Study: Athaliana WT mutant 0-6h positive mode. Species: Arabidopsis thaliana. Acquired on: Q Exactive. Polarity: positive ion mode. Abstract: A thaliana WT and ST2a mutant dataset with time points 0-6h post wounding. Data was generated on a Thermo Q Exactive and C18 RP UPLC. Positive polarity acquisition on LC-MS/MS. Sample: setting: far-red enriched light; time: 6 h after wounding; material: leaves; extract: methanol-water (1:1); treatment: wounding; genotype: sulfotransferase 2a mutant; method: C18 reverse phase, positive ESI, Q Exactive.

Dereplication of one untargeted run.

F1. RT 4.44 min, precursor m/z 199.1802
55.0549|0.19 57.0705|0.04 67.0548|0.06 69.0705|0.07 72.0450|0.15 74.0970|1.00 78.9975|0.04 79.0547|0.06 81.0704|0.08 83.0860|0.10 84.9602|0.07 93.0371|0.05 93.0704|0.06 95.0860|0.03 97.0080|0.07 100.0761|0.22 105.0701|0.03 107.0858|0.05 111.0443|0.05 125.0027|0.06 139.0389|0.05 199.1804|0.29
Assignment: Ion C11H23N2O+, likely [M+H]+ of C11H22N2O; structure open. Estimated probability 0.97.
Ranked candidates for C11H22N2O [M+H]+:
  3-cyclohexyl-1,1-diethylurea, CCN(CC)C(=O)NC1CCCCC1: 0.22
  3-(cyclopentylmethyl)-1,1-diethylurea, CCN(CC)C(=O)NCC1CCCC1: 0.04
  something else: 0.74
Peaks:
  199.1804 C11H23N2O+ (precursor)
  107.0858 C8H11+ loss of C3H12N2O
  100.0761 C5H10NO+ loss of C6H13N
  93.0704 C7H9+
  83.0860 C6H11+
  81.0704 C6H9+
  79.0547 C6H7+
  74.0970 C4H12N+
  72.0450 C3H6NO+
  69.0705 C5H9+
  67.0548 C5H7+
  55.0549 C4H7+

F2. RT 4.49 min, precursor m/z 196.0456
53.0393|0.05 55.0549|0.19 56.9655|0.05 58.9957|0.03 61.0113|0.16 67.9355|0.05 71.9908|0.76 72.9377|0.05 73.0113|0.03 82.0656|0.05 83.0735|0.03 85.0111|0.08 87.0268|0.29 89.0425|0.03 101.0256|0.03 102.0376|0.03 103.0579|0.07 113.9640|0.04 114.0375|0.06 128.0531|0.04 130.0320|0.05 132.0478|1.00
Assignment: Ion C6H14NO2S2+, likely [M+H]+ of C6H13NO2S2; structure open. Estimated probability 0.98.
Peaks:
  132.0478 C5H10NOS+ loss of CH4OS
  130.0320 C5H8NOS+ loss of CH6OS
  114.0375 C5H8NS+ loss of CH6O2S
  103.0579 C5H11S+ loss of CH3NO2S
  87.0268 C4H7S+
  85.0111 C4H5S+
  82.0656 C5H8N+
  71.9908 C2H2NS+
  61.0113 C2H5S+
  55.0549 C4H7+
  53.0393 C4H5+

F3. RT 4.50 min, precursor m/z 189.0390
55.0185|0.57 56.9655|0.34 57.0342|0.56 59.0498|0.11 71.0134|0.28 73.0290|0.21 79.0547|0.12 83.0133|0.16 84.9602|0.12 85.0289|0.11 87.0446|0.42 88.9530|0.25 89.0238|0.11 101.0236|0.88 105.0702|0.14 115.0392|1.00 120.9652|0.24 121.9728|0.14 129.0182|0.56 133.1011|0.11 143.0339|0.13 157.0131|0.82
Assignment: Composition C7H9O6+; not identified further. Estimated probability 1.00.
Peaks:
  157.0131 C6H5O5+ loss of CH4O
  143.0339 C6H7O4+ loss of CH2O2
  129.0182 C5H5O4+ loss of C2H4O2
  115.0392 C5H7O3+ loss of C2H2O3
  101.0236 C4H5O3+ loss of C3H4O3
  89.0238 C3H5O3+
  87.0446 C4H7O2+
  85.0289 C4H5O2+
  83.0133 C4H3O2+
  73.0290 C3H5O2+
  71.0134 C3H3O2+
  59.0498 C3H7O+
  57.0342 C3H5O+
  55.0185 C3H3O+

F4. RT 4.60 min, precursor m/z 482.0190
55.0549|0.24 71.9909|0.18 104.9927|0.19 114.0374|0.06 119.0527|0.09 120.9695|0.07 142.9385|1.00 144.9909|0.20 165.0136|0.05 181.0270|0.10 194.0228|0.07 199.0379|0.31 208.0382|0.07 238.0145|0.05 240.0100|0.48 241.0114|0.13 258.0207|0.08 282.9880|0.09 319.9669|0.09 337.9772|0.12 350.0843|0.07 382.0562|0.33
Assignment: No confident match or formula.

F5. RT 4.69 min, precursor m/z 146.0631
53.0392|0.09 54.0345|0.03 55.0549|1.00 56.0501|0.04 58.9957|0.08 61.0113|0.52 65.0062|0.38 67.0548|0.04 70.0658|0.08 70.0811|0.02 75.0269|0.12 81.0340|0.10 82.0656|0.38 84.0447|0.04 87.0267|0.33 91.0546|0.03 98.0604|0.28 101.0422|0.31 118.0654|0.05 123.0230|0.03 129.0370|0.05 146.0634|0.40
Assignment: Composition C6H12NOS+; not identified further. Class: Sulfoxides. Estimated probability 1.00.
Peaks:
  146.0634 C6H12NOS+ (precursor)
  129.0370 C6H9OS+ loss of NH3
  101.0422 C5H9S+ loss of CH3NO
  98.0604 C5H8NO+ loss of CH4S
  87.0267 C4H7S+ loss of C2H5NO
  84.0447 C4H6NO+ loss of C2H6S
  82.0656 C5H8N+ loss of CH4OS
  81.0340 C5H5O+ loss of CH7NS
  75.0269 C3H7S+ loss of C3H5NO
  70.0658 C4H8N+ loss of C2H4OS
  65.0062 CH5OS+ loss of C5H7N
  61.0113 C2H5S+ loss of C4H7NO
  58.9957 C2H3S+ loss of C4H9NO
  56.0501 C3H6N+ loss of C3H6OS
  55.0549 C4H7+ loss of C2H5NOS
  53.0392 C4H5+ loss of C2H7NOS

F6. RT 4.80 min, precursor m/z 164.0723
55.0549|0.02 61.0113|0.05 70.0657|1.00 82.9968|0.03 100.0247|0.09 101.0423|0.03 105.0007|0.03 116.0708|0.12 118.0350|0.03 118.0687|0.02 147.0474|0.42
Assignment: Composition C6H14NO2S+; not identified further. Estimated probability 0.92.
Peaks:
  147.0474 C6H11O2S+ loss of NH3
  116.0708 C5H10NO2+ loss of CH4S
  70.0657 C4H8N+ loss of C2H6O2S
  61.0113 C2H5S+

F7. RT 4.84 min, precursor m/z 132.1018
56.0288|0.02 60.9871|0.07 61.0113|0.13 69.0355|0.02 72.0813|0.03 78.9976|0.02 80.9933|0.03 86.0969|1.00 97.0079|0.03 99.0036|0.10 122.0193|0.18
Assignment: Ion C6H14NO2+, likely [M+H]+ of C6H13NO2; structure open. Class: Carboxylic acids and derivatives. Estimated probability 0.96.
Ranked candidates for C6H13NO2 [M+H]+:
  Leucine, CC(C)CC(N)C(=O)O: 0.26
  Isoleucine, CCC(C)C(N)C(=O)O: 0.13
  Norleucine, CCCCC(N)C(=O)O: 0.03
  something else: 0.58
Peaks:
  86.0969 C5H12N+ loss of CH2O2

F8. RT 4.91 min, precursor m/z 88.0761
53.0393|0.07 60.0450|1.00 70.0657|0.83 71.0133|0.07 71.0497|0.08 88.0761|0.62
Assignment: Ion C4H10NO+, likely [M+H]+ of C4H9NO; structure open. Estimated probability 0.91.
Ranked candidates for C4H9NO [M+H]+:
  N-ethylacetamide, CCNC(C)=O: 0.41
  3-methylazetidin-2-ol, CC1CNC1O: 0.06
  1-methylazetidin-2-ol, CN1CCC1O: 0.06
  2-methylazetidin-2-ol, CC1(O)CCN1: 0.04
  something else: 0.43
Peaks:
  88.0761 C4H10NO+ (precursor)
  71.0497 C4H7O+ loss of NH3
  70.0657 C4H8N+ loss of H2O
  60.0450 C2H6NO+ loss of C2H4
  53.0393 C4H5+ loss of H2O + NH3

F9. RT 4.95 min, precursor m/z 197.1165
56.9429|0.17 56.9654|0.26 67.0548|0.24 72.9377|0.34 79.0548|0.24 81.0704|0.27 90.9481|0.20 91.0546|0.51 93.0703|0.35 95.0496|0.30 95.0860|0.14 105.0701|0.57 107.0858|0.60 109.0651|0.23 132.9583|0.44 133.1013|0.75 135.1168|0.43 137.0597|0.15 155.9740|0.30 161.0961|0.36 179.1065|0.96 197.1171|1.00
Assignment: [M+H]+ of C11H16O3. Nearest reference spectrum Loliolide, C12(C)CC(O)CC(C)(C)C1=CC(=O)O2; the fit is partial, so an isomer is as likely. Class: Benzofurans.
Peaks:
  197.1171 C11H17O3+ (precursor)
  179.1065 C11H15O2+ loss of H2O
  161.0961 C11H13O+ loss of 2 H2O
  137.0597 C8H9O2+ loss of C3H8O
  135.1168 C10H15+ loss of CH2O3
  133.1013 C10H13+ loss of CH2O2 + H2O
  109.0651 C7H9O+ loss of C4H8O2
  107.0858 C8H11+ loss of C3H6O3
  105.0701 C8H9+ loss of C3H8O3
  95.0860 C7H11+
  95.0496 C6H7O+
  93.0703 C7H9+
  91.0546 C7H7+
  81.0704 C6H9+
  79.0548 C6H7+

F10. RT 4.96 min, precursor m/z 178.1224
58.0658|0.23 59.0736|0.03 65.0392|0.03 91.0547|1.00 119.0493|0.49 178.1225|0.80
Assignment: Composition C11H16NO+; not identified further. Estimated probability 1.00.
Ranked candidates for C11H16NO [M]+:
  trimethyl-(2-oxo-1-phenylethyl)azanium, C[N+](C)(C)C(C=O)c1ccccc1: 0.09
  (4-formylphenyl)methyl-trimethylazanium, C[N+](C)(C)Cc1ccc(C=O)cc1: 0.09
  trimethyl(phenacyl)azanium, C[N+](C)(C)CC(=O)c1ccccc1: 0.07
  something else: 0.75
Peaks:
  178.1225 C11H16NO+ (precursor)
  119.0493 C8H7O+ loss of C3H9N
  91.0547 C7H7+ loss of C4H9NO
  58.0658 C3H8N+

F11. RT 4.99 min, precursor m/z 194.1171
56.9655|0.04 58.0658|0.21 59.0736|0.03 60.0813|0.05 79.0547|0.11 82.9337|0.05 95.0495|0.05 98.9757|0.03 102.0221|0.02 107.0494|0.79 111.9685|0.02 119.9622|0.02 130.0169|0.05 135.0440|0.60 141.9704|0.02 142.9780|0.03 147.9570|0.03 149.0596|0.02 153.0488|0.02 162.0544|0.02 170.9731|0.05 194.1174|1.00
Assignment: Composition C11H16NO2+; not identified further. Estimated probability 1.00.
Ranked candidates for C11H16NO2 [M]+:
  (4-carboxyphenyl)methyl-trimethylazanium, C[N+](C)(C)Cc1ccc(C(=O)O)cc1: 0.19
  C[N+](C)(C)CC(=O)c1ccc(O)cc1 (in silico): 0.05
  something else: 0.76
Peaks:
  194.1174 C11H16NO2+ (precursor)
  135.0440 C8H7O2+ loss of C3H9N
  107.0494 C7H7O+ loss of C4H9NO
  95.0495 C6H7O+ loss of C5H9NO
  79.0547 C6H7+
  60.0813 C3H10N+
  58.0658 C3H8N+

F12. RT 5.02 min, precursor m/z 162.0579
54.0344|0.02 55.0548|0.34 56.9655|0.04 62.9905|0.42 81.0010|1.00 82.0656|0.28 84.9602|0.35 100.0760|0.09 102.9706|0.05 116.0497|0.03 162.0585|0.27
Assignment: Ion C6H12NO2S+, likely [M+H]+ of C6H11NO2S; structure open. Class: Sulfonyls. Estimated probability 0.99.
Ranked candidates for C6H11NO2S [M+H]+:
  5-methylsulfonylpentanenitrile, CS(=O)(=O)CCCCC#N: 0.13
  something else: 0.87
Peaks:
  162.0585 C6H12NO2S+ (precursor)
  100.0760 C5H10NO+ loss of CH2OS
  82.0656 C5H8N+ loss of CH4O2S
  81.0010 CH5O2S+ loss of C5H7N
  62.9905 CH3OS+ loss of C5H9NO
  55.0548 C4H7+

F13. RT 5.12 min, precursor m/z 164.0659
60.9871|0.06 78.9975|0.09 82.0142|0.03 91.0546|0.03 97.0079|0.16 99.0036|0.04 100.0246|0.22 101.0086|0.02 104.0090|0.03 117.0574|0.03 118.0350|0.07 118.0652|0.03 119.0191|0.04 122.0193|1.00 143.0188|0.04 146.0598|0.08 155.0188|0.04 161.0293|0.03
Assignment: Unassigned.

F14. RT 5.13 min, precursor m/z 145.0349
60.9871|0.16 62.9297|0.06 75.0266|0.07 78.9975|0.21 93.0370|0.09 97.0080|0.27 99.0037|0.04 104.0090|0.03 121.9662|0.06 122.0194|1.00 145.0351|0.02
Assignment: Unassigned.

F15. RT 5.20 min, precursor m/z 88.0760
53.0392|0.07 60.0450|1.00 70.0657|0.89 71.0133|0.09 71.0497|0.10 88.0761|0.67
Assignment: Ion C4H10NO+, likely [M+H]+ of C4H9NO; structure open. Estimated probability 0.91.
Ranked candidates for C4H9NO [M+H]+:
  N-ethylacetamide, CCNC(C)=O: 0.41
  3-methylazetidin-2-ol, CC1CNC1O: 0.06
  1-methylazetidin-2-ol, CN1CCC1O: 0.06
  2-methylazetidin-2-ol, CC1(O)CCN1: 0.04
  something else: 0.43
Peaks:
  88.0761 C4H10NO+ (precursor)
  71.0497 C4H7O+ loss of NH3
  70.0657 C4H8N+ loss of H2O
  60.0450 C2H6NO+ loss of C2H4
  53.0392 C4H5+ loss of H2O + NH3

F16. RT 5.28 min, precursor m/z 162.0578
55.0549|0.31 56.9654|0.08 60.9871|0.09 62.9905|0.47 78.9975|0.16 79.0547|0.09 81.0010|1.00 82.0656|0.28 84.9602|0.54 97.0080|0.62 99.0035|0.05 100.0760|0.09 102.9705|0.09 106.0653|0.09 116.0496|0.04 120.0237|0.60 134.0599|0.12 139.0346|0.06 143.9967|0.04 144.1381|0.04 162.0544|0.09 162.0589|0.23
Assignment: Ion C6H12NO2S+, likely [M+H]+ of C6H11NO2S; structure open. Class: Sulfonyls. Estimated probability 0.93.
Peaks:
  162.0589 C6H12NO2S+ (precursor)
  100.0760 C5H10NO+ loss of CH2OS
  82.0656 C5H8N+ loss of CH4O2S
  81.0010 CH5O2S+ loss of C5H7N
  79.0547 C6H7+ loss of H5NO2S
  62.9905 CH3OS+ loss of C5H9NO
  55.0549 C4H7+

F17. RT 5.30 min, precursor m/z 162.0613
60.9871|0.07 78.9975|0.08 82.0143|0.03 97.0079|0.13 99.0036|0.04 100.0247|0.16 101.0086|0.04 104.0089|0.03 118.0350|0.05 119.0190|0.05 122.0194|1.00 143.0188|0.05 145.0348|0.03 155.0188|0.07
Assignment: No confident match or formula.

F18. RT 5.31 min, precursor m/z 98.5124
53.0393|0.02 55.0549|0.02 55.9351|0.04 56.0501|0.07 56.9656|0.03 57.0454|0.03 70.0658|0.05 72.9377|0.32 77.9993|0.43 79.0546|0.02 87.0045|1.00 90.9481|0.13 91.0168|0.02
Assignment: Unknown.

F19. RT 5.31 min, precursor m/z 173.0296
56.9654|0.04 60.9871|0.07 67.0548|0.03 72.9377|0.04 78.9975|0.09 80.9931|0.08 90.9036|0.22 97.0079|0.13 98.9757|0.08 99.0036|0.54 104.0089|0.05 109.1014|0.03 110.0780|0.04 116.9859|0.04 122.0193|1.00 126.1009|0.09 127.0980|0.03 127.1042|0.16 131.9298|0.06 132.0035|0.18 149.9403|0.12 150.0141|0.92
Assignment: No annotation.

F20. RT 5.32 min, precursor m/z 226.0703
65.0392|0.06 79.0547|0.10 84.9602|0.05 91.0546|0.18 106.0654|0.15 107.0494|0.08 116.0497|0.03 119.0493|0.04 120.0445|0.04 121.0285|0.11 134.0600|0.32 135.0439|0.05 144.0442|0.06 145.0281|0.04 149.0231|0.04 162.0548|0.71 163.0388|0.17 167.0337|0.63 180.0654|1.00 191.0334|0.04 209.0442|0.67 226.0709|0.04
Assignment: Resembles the [M+H]+ spectrum of dopa (NC(Cc1ccc(O)c(O)c1)C(=O)O, m/z 198.0761); the precursor differs by +CO. (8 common, 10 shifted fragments) Likely C10H11NO5, observed as [M+H]+. The scaffold is a hypothesis.
Peaks:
  226.0709 C10H12NO5+ (precursor)
  209.0442 C10H9O5+ loss of NH3
  191.0334 C10H7O4+ loss of H2O + NH3
  180.0654 C9H10NO3+ loss of CH2O2
  167.0337 C8H7O4+ loss of C2H5NO
  163.0388 C9H7O3+ loss of CH5NO2
  162.0548 C9H8NO2+ loss of CH2O2 + H2O
  145.0281 C9H5O2+ loss of CH7NO3
  135.0439 C8H7O2+ loss of C2H5NO3
  134.0600 C8H8NO+ loss of C2H4O4
  121.0285 C7H5O2+
  119.0493 C8H7O+
  107.0494 C7H7O+
  106.0654 C7H8N+
  91.0546 C7H7+
  79.0547 C6H7+
  65.0392 C5H5+
